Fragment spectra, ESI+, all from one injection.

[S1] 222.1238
70.065 (8)(C4H8N+) 98.060 (2)(C5H8NO+) 125.071 (25)(C6H9N2O+) 139.087 (6)(C7H11N2O+) 163.087 (2)(C9H11N2O+) 177.103 (3)(C10H13N2O+) 204.139 (3) 205.098 (7)(C11H13N2O2+) 205.134 (3) 222.124 (100)(precursor)
What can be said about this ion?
The ion is C11H16N3O2+. Confidence 1.00. Elutes at 1.6 min.

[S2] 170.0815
70.065 (21)(C4H8N+) 81.070 (19)(C6H9+) 109.065 (47)(C7H9O+) 111.044 (15)(C6H7O2+) 123.081 (18) 124.076 (100)(C7H10NO+) 125.096 (8) 137.071 (12) 152.071 (19)(C8H10NO2+) 170.082 (36)(precursor)
Annotation?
C8H12NO3+; most likely C8H11NO3 as [M+H]+. No structure assigned. Confidence 0.91. Elutes at 1.5 min.

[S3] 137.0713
91.054 (4) 94.029 (6)(C5H4NO+) 94.065 (6)(C6H8N+) 95.061 (9)(C5H7N2+) 96.045 (9)(C5H6NO+) 96.081 (6) 110.060 (16)(C6H8NO+) 119.086 (5) 124.040 (12) 137.071 (100)(precursor)
Annotation?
The ion is C7H9N2O+. Confidence 0.98. Elutes at 1.7 min.

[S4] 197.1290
70.066 (10)(C4H8N+) 84.045 (80)(C4H6NO+) 86.097 (100)(C5H12N+) 138.055 (13)(C7H8NO2+) 152.107 (20)(C9H14NO+) 154.087 (59)(C8H12NO2+) 179.081 (9) 179.118 (18)(C10H15N2O+) 180.103 (21)(C10H14NO2+) 197.129 (48)(precursor)
What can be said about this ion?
The ion is C10H17N2O2+. Confidence 0.99. Elutes at 1.5 min.

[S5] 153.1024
59.073 (6) 70.065 (6)(C4H8N+) 72.081 (6)(C4H10N+) 93.070 (6)(C7H9+) 94.065 (14)(C6H8N+) 108.081 (7)(C7H10N+) 111.081 (11)(C7H11O+) 130.017 (5) 136.076 (14)(C8H10NO+) 153.102 (100)(precursor)
What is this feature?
The ion is C8H13N2O+. Confidence 1.00. Elutes at 1.6 min.

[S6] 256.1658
70.066 (25)(C4H8N+) 86.060 (100)(C4H8NO+) 86.097 (14)(C5H12N+) 129.103 (33)(C6H13N2O+) 143.082 (21)(C6H11N2O2+) 143.119 (28)(C7H15N2O+) 149.060 (19)(C9H9O2+) 155.082 (30)(C7H11N2O2+) 171.076 (20)(C7H11N2O3+) 172.108 (19)(C7H14N3O2+)
Which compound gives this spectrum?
C12H22N3O3+; most likely C12H21N3O3 as [M+H]+. No structure assigned. Confidence 0.70. Elutes at 1.5 min.

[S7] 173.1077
95.060 (21)(C5H7N2+) 97.065 (42) 116.071 (25) 130.066 (25)(C9H8N+) 132.081 (42)(C9H10N+) 139.076 (26) 143.082 (46) 144.081 (100)(C10H10N+) 156.103 (26) 158.097 (51)
What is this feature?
The ion is C11H13N2+. Confidence 0.92. Elutes at 1.6 min.

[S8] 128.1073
58.066 (10)(C3H8N+) 68.983 (13) 69.070 (10)(C5H9+) 70.065 (9)(C4H8N+) 82.014 (15) 86.097 (100)(C5H12N+) 86.993 (18) 100.024 (22) 105.003 (9) 128.107 (16)(precursor)
Annotation?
The ion is C7H14NO+. Possibly formed in the source. Confidence 0.91. Elutes at 1.6 min.

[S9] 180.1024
94.029 (11)(C5H4NO+) 105.034 (22)(C7H5O+) 107.049 (100)(C7H7O+) 111.092 (12) 120.081 (11)(C8H10N+) 135.092 (11) 153.102 (13) 163.123 (11) 164.107 (14) 180.101 (58)(precursor)
Best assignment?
The ion is C10H14NO2+. Confidence 1.00. Elutes at 1.5 min.

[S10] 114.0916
57.034 (3) 57.070 (36)(C4H9+) 60.045 (100)(C2H6NO+) 69.070 (5)(C5H9+) 70.065 (9)(C4H8N+) 70.074 (3) 71.049 (3) 72.081 (4)(C4H10N+) 97.065 (6)(C6H9O+) 98.097 (4)
Best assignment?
The ion is C6H12NO+. Confidence 1.00. Elutes at 1.5 min.

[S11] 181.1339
70.065 (28)(C4H8N+) 94.029 (58)(C5H4NO+) 114.092 (44)(C6H12NO+) 120.081 (23)(C8H10N+) 136.076 (25)(C8H10NO+) 153.103 (57)(C8H13N2O+) 163.087 (21) 164.071 (29) 164.107 (88)(C10H14NO+) 181.134 (100)(precursor)
Which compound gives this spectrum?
C10H17N2O+; most likely C10H16N2O as [M+H]+. No structure assigned. Confidence 0.72. Elutes at 1.5 min.

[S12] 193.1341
68.050 (7)(C4H6N+) 70.065 (8)(C4H8N+) 120.081 (100)(C8H10N+) 148.076 (6)(C9H10NO+) 149.071 (10)(C8H9N2O+) 165.102 (8)(C9H13N2O+) 175.087 (9) 176.071 (8) 176.107 (6)(C11H14NO+) 193.133 (41)(precursor)
Best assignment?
The ion is C11H17N2O+. Confidence 0.91. Elutes at 1.6 min.

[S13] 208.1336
70.066 (100)(C4H8N+) 94.029 (9)(C5H4NO+) 115.087 (10) 120.081 (67)(C8H10N+) 141.066 (4) 163.087 (18) 165.103 (7) 190.122 (9)(C12H16NO+) 191.081 (5) 191.118 (10)
Identity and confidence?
The ion is C12H18NO2+. Confidence 0.99. Elutes at 1.6 min.

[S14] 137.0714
81.045 (4) 81.070 (2) 82.065 (1) 94.029 (100)(C5H4NO+) 94.065 (2) 95.061 (6)(C5H7N2+) 96.081 (3) 110.060 (2) 120.045 (2) 137.071 (21)(precursor)
Annotation?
The ion is C7H9N2O+. Confidence 0.98. Elutes at 1.5 min.

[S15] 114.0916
57.070 (92)(C4H9+) 58.029 (6)(C2H4NO+) 60.045 (100)(C2H6NO+) 69.070 (12)(C5H9+) 70.066 (15)(C4H8N+) 85.065 (18)(C5H9O+) 88.076 (17)(C4H10NO+) 98.097 (12)
Best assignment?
The ion is C6H12NO+. Confidence 1.00. Elutes at 1.6 min.

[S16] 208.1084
68.050 (8)(C4H6N+) 70.066 (100)(C4H8N+) 94.029 (47)(C5H4NO+) 109.076 (25)(C6H9N2+) 115.087 (69)(C5H11N2O+) 141.066 (57)(C6H9N2O2+) 162.103 (9)(C9H12N3+) 190.098 (7)(C10H12N3O+) 190.123 (12) 208.108 (19)(precursor)
What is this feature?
C10H14N3O2+; most likely C10H13N3O2 as [M+H]+. No structure assigned. Confidence 0.88. Elutes at 1.6 min.
Ranked candidates for C10H13N3O2 [M+H]+: 0.35 N-(2-oxopiperidin-3-yl)-1H-pyrrole-2-carboxamide, O=C(NC1CCCNC1=O)c1ccc[nH]1; 0.07 1-(1H-pyrrole-2-carbonyl)pyrrolidine-2-carboxamide, NC(=O)C1CCCN1C(=O)c1ccc[nH]1; 0.58 none of these

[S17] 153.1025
70.065 (5)(C4H8N+) 84.081 (10)(C5H10N+) 86.060 (6)(C4H8NO+) 94.065 (7)(C6H8N+) 97.076 (5)(C5H9N2+) 108.081 (7)(C7H10N+) 111.055 (5)(C5H7N2O+) 111.080 (6)(C7H11O+) 136.076 (14)(C8H10NO+) 153.103 (100)(precursor)
Identity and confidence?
The ion is C8H13N2O+. Confidence 1.00. Elutes at 1.5 min.

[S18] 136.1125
91.054 (100)(C7H7+) 94.029 (27) 94.065 (3) 96.044 (3) 108.081 (6)(C7H10N+) 118.065 (2) 119.086 (13)(C9H11+) 136.112 (28)(precursor)
Annotation?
The ion is C9H14N+. Likely class: Benzene and substituted derivatives. Confidence 1.00. Elutes at 1.6 min.

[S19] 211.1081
70.066 (27)(C4H8N+) 72.081 (9)(C4H10N+) 84.081 (26)(C5H10N+) 105.034 (55)(C7H5O+) 149.060 (100)(C9H9O2+) 151.087 (8)(C8H11N2O+) 165.102 (23)(C9H13N2O+) 193.097 (25)(C10H13N2O2+) 193.134 (37) 211.109 (80)(precursor)
What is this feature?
The ion is C10H15N2O3+. Confidence 0.99. Elutes at 1.5 min.

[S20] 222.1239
70.065 (45)(C4H8N+) 84.081 (12)(C5H10N+) 111.092 (15)(C6H11N2+) 125.071 (14)(C6H9N2O+) 127.087 (13)(C6H11N2O+) 163.087 (17)(C9H11N2O+) 177.103 (27)(C10H13N2O+) 205.098 (100)(C11H13N2O2+) 205.134 (23) 222.126 (45)(precursor)
What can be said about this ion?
C11H16N3O2+; most likely C11H15N3O2 as [M+H]+. No structure assigned. Confidence 0.78. Elutes at 1.5 min.

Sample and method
Organism: Homo sapiens
MS platform: Q Exactive
Method: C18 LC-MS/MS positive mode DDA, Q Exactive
Treatment: hydrogen peroxide bleaching
Material: tooth crown (enamel and dentin)
Title: phase 3 300 human teeth samples
Keywords: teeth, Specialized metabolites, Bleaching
